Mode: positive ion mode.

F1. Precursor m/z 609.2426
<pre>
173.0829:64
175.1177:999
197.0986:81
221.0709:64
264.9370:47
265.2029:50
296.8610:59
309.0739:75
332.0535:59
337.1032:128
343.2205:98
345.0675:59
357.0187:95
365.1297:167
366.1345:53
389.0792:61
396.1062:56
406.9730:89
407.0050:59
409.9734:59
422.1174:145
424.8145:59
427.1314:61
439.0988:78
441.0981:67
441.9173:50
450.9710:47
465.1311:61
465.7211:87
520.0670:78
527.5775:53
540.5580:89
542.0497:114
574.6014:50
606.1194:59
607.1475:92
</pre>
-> Best formula C33H34F2N2O7 as [M+H]+; not identified further. It comes off at 1.9 min.
Peaks:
  197.0986 C8H15F2O3+
  439.0988 C24H17F2O6+

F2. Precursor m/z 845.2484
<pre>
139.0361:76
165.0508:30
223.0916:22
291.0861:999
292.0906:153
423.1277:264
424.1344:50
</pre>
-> Composition C40H45O20+; not identified further. Likely class: Flavonoids. It comes off at 2.1 min.
Candidates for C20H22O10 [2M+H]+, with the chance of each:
  Oc1ccc(C2Oc3cc(OC4OCC(O)C(O)C4O)cc(O)c3CC2O)cc1O, p=0.30
  OCC1OC(Oc2cc(O)c3c(c2)OC(c2ccc(O)c(O)c2)C(O)C3)C(O)C1O, p=0.08
  none of these, p=0.62
Peaks:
  291.0861 C15H15O6+
  423.1277 C20H23O10+

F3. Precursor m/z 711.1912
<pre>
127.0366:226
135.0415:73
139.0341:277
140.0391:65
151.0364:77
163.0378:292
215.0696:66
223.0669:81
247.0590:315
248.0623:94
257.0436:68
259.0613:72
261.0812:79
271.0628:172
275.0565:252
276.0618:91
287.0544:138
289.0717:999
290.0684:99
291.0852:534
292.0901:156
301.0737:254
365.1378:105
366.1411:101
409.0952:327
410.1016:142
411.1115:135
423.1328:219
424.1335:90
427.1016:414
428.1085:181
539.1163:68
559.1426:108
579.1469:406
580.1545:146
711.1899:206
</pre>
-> Ion C35H35O16+, likely [M+H]+ of C35H34O16; structure open. Likely class: Flavonoids. It comes off at 2.1 min.
Candidates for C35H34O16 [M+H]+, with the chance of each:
  Oc1cc(O)c2c(c1)OC(c1ccc(O)c(O)c1)C(OC1OCC(O)C(O)C1O)C2c1c(O)cc(O)c2c1OC(c1ccc(O)c(O)c1)C(O)C2 (in silico), p=0.09
  Oc1cc(O)c2c(c1)OC(c1ccc(O)c(O)c1)C(O)C2c1c(OC2OCC(O)C(O)C2O)cc(O)c2c1OC(c1ccc(O)c(O)c1)C(O)C2, p=0.07
  none of these, p=0.84
Peaks:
  163.0378 C9H7O3+
  215.0696 C13H11O3+
  247.0590 C13H11O5+
  257.0436 C14H9O5+
  259.0613 C14H11O5+
  261.0812 C7H17O10+
  271.0628 C8H15O10+
  275.0565 C14H11O6+
  287.0544 C15H11O6+
  289.0717 C15H13O6+
  291.0852 C15H15O6+
  301.0737 C9H17O11+
  365.1378 C22H21O5+
  409.0952 C15H21O13+
  411.1115 C15H23O13+
  427.1016 C22H19O9+
  539.1163 C27H23O12+
  559.1426 C27H27O13+
  579.1469 C30H27O12+
  711.1899 C35H35O16+ (precursor)

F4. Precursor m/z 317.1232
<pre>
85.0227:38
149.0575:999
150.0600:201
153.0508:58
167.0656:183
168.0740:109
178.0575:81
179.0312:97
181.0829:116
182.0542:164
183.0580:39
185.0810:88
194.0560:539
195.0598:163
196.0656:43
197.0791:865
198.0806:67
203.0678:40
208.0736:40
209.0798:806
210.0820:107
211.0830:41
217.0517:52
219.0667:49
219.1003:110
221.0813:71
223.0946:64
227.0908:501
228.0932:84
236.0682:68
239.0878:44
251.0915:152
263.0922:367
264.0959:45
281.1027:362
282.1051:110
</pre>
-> Composition C14H21O8+; not identified further. Possibly formed in the source. It comes off at 2.3 min.
Peaks:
  149.0575 C9H9O2+
  185.0810 C9H13O4+
  197.0791 C10H13O4+
  203.0678 C12H11O3+
  209.0798 C11H13O4+
  219.1003 C13H15O3+ (CH6O5 lost)
  221.0813 C12H13O4+ (C2H8O4 lost)
  223.0946 C12H15O4+ (C2H6O4 lost)
  227.0908 C11H15O5+ (C3H6O3 lost)
  239.0878 C12H15O5+ (C2H6O3 lost)
  251.0915 C13H15O5+ (CH6O3 lost)
  263.0922 C14H15O5+ (3 H2O lost)
  281.1027 C14H17O6+ (2 H2O lost)

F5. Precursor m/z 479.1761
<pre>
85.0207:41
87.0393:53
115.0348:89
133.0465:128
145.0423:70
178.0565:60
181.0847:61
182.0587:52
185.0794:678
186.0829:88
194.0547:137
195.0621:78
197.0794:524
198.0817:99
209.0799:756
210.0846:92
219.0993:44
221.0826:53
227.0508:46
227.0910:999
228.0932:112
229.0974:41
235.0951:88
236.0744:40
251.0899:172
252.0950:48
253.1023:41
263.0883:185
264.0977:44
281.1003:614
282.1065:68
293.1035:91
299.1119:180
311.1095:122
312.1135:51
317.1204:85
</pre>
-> Formula C20H30O13, ion [M+H]+. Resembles Kelampayoside A (COc1cc(OC2OC(COC3OCC(O)(CO)C3O)C(O)C(O)C2O)cc(OC)c1OC) but not peak for peak; possibly an isomer. The isomer 2-[(3,4,5-trihydroxyoxan-2-yl)oxymethyl]-6-(3,4,5-trimethoxyphenoxy)oxane-3,4,5-triol (COc1cc(OC2OC(COC3OCC(O)C(O)C3O)C(O)C(O)C2O)cc(OC)c1OC) fits about as well. Class: Organic oxygen compounds > Organooxygen compounds. It comes off at 2.3 min.
Peaks:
  181.0847 C10H13O3+
  185.0794 C9H13O4+
  197.0794 C10H13O4+
  209.0799 C11H13O4+
  219.0993 C13H15O3+
  227.0910 C11H15O5+
  251.0899 C13H15O5+
  263.0883 C14H15O5+
  281.1003 C14H17O6+
  299.1119 C14H19O7+
  311.1095 C15H19O7+

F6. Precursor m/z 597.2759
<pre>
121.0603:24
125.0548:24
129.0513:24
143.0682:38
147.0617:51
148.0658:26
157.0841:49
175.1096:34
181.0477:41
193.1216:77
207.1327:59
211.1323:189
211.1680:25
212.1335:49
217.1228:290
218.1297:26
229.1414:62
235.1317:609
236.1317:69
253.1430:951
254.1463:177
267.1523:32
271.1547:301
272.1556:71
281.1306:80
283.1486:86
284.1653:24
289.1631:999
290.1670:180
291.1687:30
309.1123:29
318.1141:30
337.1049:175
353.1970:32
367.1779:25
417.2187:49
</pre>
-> Ion C26H45O15+, likely [M+H]+ of C26H44O15; structure open. Likely class: Fatty Acyls. It comes off at 2.6 min.
Peaks:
  157.0841 C8H13O3+
  181.0477 C9H9O4+
  193.1216 C12H17O2+
  211.1323 C12H19O3+
  217.1228 C14H17O2+
  229.1414 C12H21O4+
  235.1317 C14H19O3+
  253.1430 C14H21O4+
  271.1547 C14H23O5+
  281.1306 C22H17+
  283.1486 C22H19+
  289.1631 C14H25O6+

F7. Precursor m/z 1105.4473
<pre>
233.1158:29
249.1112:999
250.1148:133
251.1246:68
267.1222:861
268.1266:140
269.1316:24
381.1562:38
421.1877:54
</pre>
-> Composition C54H73O24+; not identified further. Likely class: Lignan glycosides. It comes off at 2.6 min.
Candidates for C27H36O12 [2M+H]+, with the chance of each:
  Lyoniside, COc1cc(C2c3c(cc(OC)c(O)c3OC)CC(CO)C2COC2OCC(O)C(O)C2O)cc(OC)c1O, p=0.30
  COc1cc(C2c3c(cc(OC)c(OC4OCC(O)C(O)C4O)c3OC)CC(CO)C2CO)cc(OC)c1O, p=0.12
  COc1cc(C2c3c(cc(OC)c(O)c3OC)CC(COC3C(O)OCC(O)C3O)C2CO)cc(OC)c1O, p=0.04
  none of these, p=0.54
Peaks:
  249.1112 C14H17O4+
  251.1246 C14H19O4+
  267.1222 C14H19O5+

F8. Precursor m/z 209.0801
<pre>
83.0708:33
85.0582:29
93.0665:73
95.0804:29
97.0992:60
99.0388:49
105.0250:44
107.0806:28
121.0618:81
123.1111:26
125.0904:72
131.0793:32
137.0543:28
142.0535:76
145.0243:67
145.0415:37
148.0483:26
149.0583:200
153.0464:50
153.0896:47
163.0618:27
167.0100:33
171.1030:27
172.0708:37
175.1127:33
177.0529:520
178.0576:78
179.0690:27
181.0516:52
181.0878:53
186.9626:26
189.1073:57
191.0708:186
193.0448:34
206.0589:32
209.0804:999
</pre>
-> Composition C11H13O4+; not identified further. It comes off at 2.8 min.
Candidates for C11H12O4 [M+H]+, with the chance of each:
  Methyl ferulate, COC(=O)C=Cc1ccc(O)c(OC)c1, p=0.10
  Sinapaldehyde, COc1cc(C=CC=O)cc(OC)c1O, p=0.07
  COC(=O)C1=CC2OC1(C)C1(CC1)C2=O, p=0.05
  COC(=O)C1=COC2OCC3=CCC1C32, p=0.04
  none of these, p=0.74
Peaks:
  149.0583 C9H9O2+ (C2H4O2 lost)
  153.0896 C9H13O2+ (C2O2 lost)
  177.0529 C10H9O3+ (CH4O lost)
  179.0690 C10H11O3+ (CH2O lost)
  191.0708 C11H11O3+ (H2O lost)
  209.0804 C11H13O4+ (precursor)

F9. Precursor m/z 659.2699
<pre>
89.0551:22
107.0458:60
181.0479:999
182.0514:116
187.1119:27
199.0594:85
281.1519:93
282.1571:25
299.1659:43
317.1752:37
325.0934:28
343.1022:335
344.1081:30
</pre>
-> Composition C34H43O13+; not identified further. It comes off at 3.0 min.
Peaks:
  181.0479 C9H9O4+
  199.0594 C9H11O5+
  281.1519 C19H21O2+
  343.1022 C15H19O9+

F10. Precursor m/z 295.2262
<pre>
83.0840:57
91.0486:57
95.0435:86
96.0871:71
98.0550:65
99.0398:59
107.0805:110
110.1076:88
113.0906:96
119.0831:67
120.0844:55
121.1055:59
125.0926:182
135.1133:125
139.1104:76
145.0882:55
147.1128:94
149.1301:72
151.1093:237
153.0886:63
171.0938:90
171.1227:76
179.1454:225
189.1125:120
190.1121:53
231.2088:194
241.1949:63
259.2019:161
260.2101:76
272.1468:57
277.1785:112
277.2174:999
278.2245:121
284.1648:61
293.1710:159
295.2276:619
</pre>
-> Composition C18H31O3+; not identified further. It comes off at 3.4 min.
Peaks:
  83.0840 C6H11+
  139.1104 C9H15O+
  149.1301 C11H17+
  153.0886 C9H13O2+
  231.2088 C17H27+ (CH2O2 + H2O lost)
  241.1949 C18H25+ (3 H2O lost)
  259.2019 C18H27O+ (2 H2O lost)
  277.2174 C18H29O2+ (H2O lost)
  295.2276 C18H31O3+ (precursor)

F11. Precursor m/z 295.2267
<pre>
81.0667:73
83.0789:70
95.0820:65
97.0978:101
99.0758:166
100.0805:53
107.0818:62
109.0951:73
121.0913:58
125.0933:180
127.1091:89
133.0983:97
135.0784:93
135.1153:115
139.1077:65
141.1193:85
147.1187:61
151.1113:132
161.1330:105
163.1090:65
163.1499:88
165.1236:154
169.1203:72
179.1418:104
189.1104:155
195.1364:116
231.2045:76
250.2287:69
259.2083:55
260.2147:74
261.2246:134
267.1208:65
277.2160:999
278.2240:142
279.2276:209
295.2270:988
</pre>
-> Composition C18H31O3+; not identified further. It comes off at 4.1 min.
Peaks:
  135.0784 C9H11O+
  135.1153 C10H15+
  151.1113 C10H15O+
  161.1330 C12H17+
  169.1203 C10H17O2+
  179.1418 C12H19O+
  195.1364 C12H19O2+
  277.2160 C18H29O2+ (H2O lost)
  295.2270 C18H31O3+ (precursor)

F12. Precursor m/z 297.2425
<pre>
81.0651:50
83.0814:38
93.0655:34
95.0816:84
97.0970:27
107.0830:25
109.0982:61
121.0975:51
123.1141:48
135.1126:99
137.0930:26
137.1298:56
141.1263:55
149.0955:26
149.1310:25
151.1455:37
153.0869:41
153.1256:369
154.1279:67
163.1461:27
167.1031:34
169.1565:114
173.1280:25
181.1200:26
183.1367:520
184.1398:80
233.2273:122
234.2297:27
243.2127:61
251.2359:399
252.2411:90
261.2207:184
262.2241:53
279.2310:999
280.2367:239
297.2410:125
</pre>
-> Ion C18H33O3+, likely [M+H]+ of C18H32O3; structure open. It comes off at 4.7 min.
Peaks:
  141.1263 C9H17O+
  153.1256 C10H17O+
  169.1565 C11H21O+
  183.1367 C11H19O2+
  233.2273 C17H29+ (CH2O2 + H2O lost)
  251.2359 C17H31O+ (CH2O2 lost)
  261.2207 C18H29O+ (2 H2O lost)
  279.2310 C18H31O2+ (H2O lost)
  297.2410 C18H33O3+ (precursor)

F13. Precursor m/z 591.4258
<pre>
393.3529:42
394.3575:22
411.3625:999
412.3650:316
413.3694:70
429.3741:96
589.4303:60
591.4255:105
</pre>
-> Ion C35H59O7+, likely [M+H]+ of C35H58O7; structure open. It comes off at 5.2 min.
Candidates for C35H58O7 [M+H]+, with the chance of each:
  CCC(CCC(C)C1CCC2C3C(=O)C=C4CC(OC5OC(CO)C(O)C(O)C5O)CCC4(C)C3CCC12C)C(C)C, p=0.47
  none of these, p=0.53
Peaks:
  393.3529 C29H45+
  411.3625 C29H47O+
  429.3741 C29H49O2+
  591.4255 C35H59O7+ (precursor)

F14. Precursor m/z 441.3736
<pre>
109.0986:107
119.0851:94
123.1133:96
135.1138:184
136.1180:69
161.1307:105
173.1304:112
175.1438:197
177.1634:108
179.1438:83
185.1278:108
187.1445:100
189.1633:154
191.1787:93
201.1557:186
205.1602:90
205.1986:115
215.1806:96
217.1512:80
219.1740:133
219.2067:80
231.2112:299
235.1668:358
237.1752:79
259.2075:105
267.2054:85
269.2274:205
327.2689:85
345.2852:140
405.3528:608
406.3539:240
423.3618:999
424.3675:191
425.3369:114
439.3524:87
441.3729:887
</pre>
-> Composition C30H49O2+; not identified further. It comes off at 5.5 min.
Peaks:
  119.0851 C9H11+
  161.1307 C12H17+
  173.1304 C13H17+
  177.1634 C13H21+
  179.1438 C12H19O+
  189.1633 C14H21+
  191.1787 C14H23+
  215.1806 C16H23+
  219.1740 C15H23O+
  231.2112 C17H27+
  235.1668 C15H23O2+
  269.2274 C20H29+
  327.2689 C23H35O+
  405.3528 C30H45+ (2 H2O lost)
  423.3618 C30H47O+ (H2O lost)
  425.3369 C29H45O2+ (CH4 lost)
  441.3729 C30H49O2+ (precursor)

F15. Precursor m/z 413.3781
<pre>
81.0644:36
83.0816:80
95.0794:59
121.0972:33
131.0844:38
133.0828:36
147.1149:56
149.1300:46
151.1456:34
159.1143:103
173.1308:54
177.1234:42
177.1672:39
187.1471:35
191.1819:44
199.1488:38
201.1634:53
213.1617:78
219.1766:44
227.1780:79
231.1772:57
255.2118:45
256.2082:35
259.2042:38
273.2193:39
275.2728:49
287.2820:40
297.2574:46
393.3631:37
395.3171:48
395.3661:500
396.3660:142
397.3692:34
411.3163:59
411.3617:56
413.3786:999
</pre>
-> Composition C29H49O+; not identified further. It comes off at 5.7 min.
Peaks:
  131.0844 C10H11+
  147.1149 C11H15+
  173.1308 C13H17+
  187.1471 C14H19+
  199.1488 C15H19+
  201.1634 C15H21+
  213.1617 C16H21+
  227.1780 C17H23+
  255.2118 C19H27+
  259.2042 C18H27O+
  273.2193 C19H29O+
  275.2728 C20H35+
  297.2574 C22H33+
  395.3661 C29H47+ (H2O lost)
  413.3786 C29H49O+ (precursor)

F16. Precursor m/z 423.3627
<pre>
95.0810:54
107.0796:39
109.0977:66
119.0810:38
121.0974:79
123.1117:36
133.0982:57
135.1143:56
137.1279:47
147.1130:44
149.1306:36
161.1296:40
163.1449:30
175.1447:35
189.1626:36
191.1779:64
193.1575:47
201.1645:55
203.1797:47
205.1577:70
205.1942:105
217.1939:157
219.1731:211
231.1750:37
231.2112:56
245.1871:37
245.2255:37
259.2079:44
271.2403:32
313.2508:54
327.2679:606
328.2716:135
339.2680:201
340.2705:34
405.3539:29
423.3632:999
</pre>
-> Best ion formula, uncertain: C30H47O+. It comes off at 6.0 min.
Peaks:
  149.1306 C11H17+
  189.1626 C14H21+
  191.1779 C14H23+
  193.1575 C13H21O+
  201.1645 C15H21+
  203.1797 C15H23+
  205.1577 C14H21O+
  205.1942 C15H25+
  217.1939 C16H25+
  219.1731 C15H23O+
  231.1750 C16H23O+
  231.2112 C17H27+
  245.1871 C17H25O+
  245.2255 C18H29+
  271.2403 C20H31+
  313.2508 C22H33O+
  327.2679 C23H35O+ (C7H12 lost)
  339.2680 C24H35O+ (C6H12 lost)
  405.3539 C30H45+ (H2O lost)
  423.3632 C30H47O+ (precursor)

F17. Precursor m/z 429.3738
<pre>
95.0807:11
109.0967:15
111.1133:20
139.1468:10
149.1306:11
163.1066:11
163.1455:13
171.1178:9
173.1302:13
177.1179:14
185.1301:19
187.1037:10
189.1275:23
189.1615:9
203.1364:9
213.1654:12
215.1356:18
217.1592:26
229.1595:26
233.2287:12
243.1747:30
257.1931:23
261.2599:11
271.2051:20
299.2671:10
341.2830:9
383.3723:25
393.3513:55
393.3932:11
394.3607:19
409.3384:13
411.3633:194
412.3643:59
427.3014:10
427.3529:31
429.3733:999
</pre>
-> Composition C29H49O2+; not identified further. It comes off at 6.1 min.
Peaks:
  139.1468 C10H19+
  149.1306 C11H17+
  171.1178 C13H15+
  173.1302 C13H17+
  185.1301 C14H17+
  189.1275 C13H17O+
  189.1615 C14H21+
  217.1592 C15H21O+
  229.1595 C16H21O+
  243.1747 C17H23O+
  271.2051 C19H27O+
  341.2830 C24H37O+ (C5H12O lost)
  393.3513 C29H45+ (2 H2O lost)
  411.3633 C29H47O+ (H2O lost)
  429.3733 C29H49O2+ (precursor)

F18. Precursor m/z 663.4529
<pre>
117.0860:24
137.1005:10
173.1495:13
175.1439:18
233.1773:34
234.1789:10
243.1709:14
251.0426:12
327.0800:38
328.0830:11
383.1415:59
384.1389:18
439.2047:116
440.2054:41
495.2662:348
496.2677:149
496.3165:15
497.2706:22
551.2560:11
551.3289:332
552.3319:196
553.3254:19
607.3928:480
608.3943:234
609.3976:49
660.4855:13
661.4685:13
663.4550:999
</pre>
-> [M+H]+ of Tris(2,4-di-tert-butylphenyl)phosphate (C42H63O4P); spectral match. CC(C)(C)c1ccc(OP(=O)(Oc2ccc(C(C)(C)C)cc2C(C)(C)C)Oc2ccc(C(C)(C)C)cc2C(C)(C)C)c(C(C)(C)C)c1. It comes off at 6.4 min.
Peaks:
  383.1415 C22H24O4P+
  439.2047 C26H32O4P+
  495.2662 C30H40O4P+
  551.3289 C34H48O4P+
  607.3928 C38H56O4P+ (C4H8 lost)
  663.4550 C42H64O4P+ (precursor)

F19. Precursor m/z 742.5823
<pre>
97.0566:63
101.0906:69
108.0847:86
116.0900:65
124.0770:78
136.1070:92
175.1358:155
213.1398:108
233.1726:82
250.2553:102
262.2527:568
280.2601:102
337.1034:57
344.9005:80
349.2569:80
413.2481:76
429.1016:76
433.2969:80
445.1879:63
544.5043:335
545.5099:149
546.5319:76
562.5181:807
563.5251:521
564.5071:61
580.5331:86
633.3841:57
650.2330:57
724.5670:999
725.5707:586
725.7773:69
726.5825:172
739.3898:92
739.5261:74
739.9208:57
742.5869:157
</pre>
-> Ion C42H80NO9+, likely [M+H]+ of C42H79NO9; structure open. Likely class: Sphingolipids. It comes off at 6.5 min.
Peaks:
  233.1726 C12H25O4+
  262.2527 C18H32N+
  280.2601 C18H34NO+
  349.2569 C18H37O6+
  413.2481 C22H37O7+
  544.5043 C36H66NO2+
  562.5181 C36H68NO3+
  564.5071 C39H66NO+
  580.5331 C36H70NO4+
  724.5670 C42H78NO8+ (H2O lost)
  742.5869 C42H80NO9+ (precursor)

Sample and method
Species: Homo sapiens
Acquired on: maXis
This injection: clinical group: healthy; material: skin
Project: DrugMetabolism
